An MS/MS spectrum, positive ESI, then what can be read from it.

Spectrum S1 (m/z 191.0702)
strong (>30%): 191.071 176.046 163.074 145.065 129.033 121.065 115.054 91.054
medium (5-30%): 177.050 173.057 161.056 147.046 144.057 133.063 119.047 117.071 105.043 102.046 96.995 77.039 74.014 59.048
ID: The ion is C11H11O3+. Confidence 1.00. RT 2.6 min.
Peak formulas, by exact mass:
m/z 59.048 C3H7O+
m/z 77.039 C6H5+
m/z 91.054 C7H7+
m/z 102.046 C8H6+•
m/z 115.054 C9H7+ (loss of C2H4O3)
m/z 121.065 C8H9O+ (loss of C3H2O2)
m/z 129.033 C9H5O+ (loss of C2H6O2)
m/z 144.057 C10H8O+•
m/z 145.065 C10H9O+ (loss of CH2O2)
m/z 163.074 C10H11O2+ (loss of CO)
m/z 176.046 C10H8O3+•
m/z 191.071 C11H11O3+ (precursor)

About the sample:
Organism: Nepenthes x ventrata
MS platform: Bruker Daltonics maXis series
Material: pitcher tissue
Method: diluted 1:10 injection, positive mode
Extract: non-polar (MTBE)
Treatment: untreated (no prey)
Time: 72 h
Title: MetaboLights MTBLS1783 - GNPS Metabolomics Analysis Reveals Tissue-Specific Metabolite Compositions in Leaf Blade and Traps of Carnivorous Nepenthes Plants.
